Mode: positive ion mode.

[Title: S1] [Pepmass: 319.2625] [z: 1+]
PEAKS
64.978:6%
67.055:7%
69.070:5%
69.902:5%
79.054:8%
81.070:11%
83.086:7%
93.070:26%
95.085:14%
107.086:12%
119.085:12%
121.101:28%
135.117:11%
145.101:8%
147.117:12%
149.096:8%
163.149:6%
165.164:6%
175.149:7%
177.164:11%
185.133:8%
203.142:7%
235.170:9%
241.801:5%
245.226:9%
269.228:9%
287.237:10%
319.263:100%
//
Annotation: Ion formula C21H35O2+; adduct and structure open. Eluted at 526 s.
Peak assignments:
  m/z 67.055 C5H7+
  m/z 69.070 C5H9+
  m/z 79.054 C6H7+
  m/z 81.070 C6H9+
  m/z 83.086 C6H11+
  m/z 93.070 C7H9+
  m/z 95.085 C7H11+
  m/z 107.086 C8H11+
  m/z 119.085 C9H11+
  m/z 121.101 C9H13+
  m/z 135.117 C10H15+
  m/z 145.101 C11H13+
  m/z 147.117 C11H15+
  m/z 149.096 C10H13O+
  m/z 165.164 C12H21+
  m/z 175.149 C13H19+
  m/z 177.164 C13H21+
  m/z 203.142 C14H19O+
  m/z 235.170 C15H23O2+ loss of C6H12
  m/z 245.226 C18H29+ loss of C3H6O2
  m/z 287.237 C20H31O+ loss of CH4O
  m/z 319.263 C21H35O2+ (precursor)

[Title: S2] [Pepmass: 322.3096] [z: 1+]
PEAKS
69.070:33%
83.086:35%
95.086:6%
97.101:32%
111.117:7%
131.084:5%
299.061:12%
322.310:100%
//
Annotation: Ion formula C21H40NO+; adduct and structure open. Eluted at 511 s.
Peak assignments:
  m/z 69.070 C5H9+
  m/z 83.086 C6H11+
  m/z 95.086 C7H11+
  m/z 97.101 C7H13+
  m/z 111.117 C8H15+
  m/z 322.310 C21H40NO+ (precursor)

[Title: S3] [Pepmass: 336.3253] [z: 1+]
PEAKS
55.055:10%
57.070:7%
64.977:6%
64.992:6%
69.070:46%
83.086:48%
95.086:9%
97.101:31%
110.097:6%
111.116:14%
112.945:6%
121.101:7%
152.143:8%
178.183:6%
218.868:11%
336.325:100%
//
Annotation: Ion formula C22H42NO+; adduct and structure open. Eluted at 525 s.
Peak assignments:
  m/z 55.055 C4H7+
  m/z 57.070 C4H9+
  m/z 69.070 C5H9+
  m/z 83.086 C6H11+
  m/z 95.086 C7H11+
  m/z 97.101 C7H13+
  m/z 110.097 C7H12N+
  m/z 111.116 C8H15+
  m/z 121.101 C9H13+
  m/z 152.143 C10H18N+
  m/z 336.325 C22H42NO+ (precursor)

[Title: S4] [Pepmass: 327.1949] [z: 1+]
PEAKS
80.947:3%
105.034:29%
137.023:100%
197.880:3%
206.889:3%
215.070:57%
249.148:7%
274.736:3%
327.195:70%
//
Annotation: Ion formula C21H27O3+; adduct and structure open. Eluted at 512 s.
Peak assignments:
  m/z 105.034 C7H5O+
  m/z 137.023 C7H5O3+
  m/z 215.070 C13H11O3+
  m/z 249.148 C15H21O3+ loss of C6H6
  m/z 327.195 C21H27O3+ (precursor)

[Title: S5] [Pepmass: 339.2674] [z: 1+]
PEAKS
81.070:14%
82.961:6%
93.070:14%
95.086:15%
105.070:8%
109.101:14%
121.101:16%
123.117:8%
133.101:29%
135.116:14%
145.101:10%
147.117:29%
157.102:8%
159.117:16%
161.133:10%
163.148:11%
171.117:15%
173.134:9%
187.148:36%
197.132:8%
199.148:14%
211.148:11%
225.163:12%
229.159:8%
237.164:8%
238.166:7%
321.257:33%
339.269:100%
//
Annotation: Ion formula C24H35O+; adduct and structure open. Eluted at 486 s.
Peak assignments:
  m/z 81.070 C6H9+
  m/z 93.070 C7H9+
  m/z 95.086 C7H11+
  m/z 105.070 C8H9+
  m/z 109.101 C8H13+
  m/z 121.101 C9H13+
  m/z 123.117 C9H15+
  m/z 133.101 C10H13+
  m/z 135.116 C10H15+
  m/z 145.101 C11H13+
  m/z 147.117 C11H15+
  m/z 157.102 C12H13+
  m/z 159.117 C12H15+
  m/z 163.148 C12H19+
  m/z 171.117 C13H15+
  m/z 187.148 C14H19+
  m/z 197.132 C15H17+
  m/z 199.148 C15H19+
  m/z 211.148 C16H19+
  m/z 225.163 C17H21+
  m/z 229.159 C16H21O+
  m/z 237.164 C18H21+
  m/z 321.257 C24H33+ loss of H2O
  m/z 339.269 C24H35O+ (precursor)

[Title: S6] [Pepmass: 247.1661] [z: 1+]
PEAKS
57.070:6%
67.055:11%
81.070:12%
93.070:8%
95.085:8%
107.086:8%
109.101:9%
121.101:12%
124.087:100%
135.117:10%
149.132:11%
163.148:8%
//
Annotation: Ion formula C12H19N6+; adduct and structure open. Eluted at 502 s.
Peak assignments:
  m/z 57.070 C4H9+
  m/z 67.055 C5H7+
  m/z 81.070 C6H9+
  m/z 93.070 C7H9+
  m/z 95.085 C7H11+
  m/z 107.086 C8H11+
  m/z 109.101 C8H13+
  m/z 124.087 C6H10N3+

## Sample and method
Organism or sample type: Mus musculus
Instrument: Q Exactive
Study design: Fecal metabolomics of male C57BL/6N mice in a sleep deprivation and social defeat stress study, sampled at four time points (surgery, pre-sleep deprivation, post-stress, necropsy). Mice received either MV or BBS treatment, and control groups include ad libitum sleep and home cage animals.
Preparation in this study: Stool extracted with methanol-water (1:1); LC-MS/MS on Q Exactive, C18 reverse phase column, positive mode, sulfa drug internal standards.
Material: stool
Extract: methanol-water (1:1)
Latitude and longitude as deposited: 42.06 N, 87.67 W
Treatment: MV
Method: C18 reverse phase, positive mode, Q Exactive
Strain: C57BL/6N
Sleep: sleep deprivation
Time: post stress
Title: ONR Primary - Stool
MassIVE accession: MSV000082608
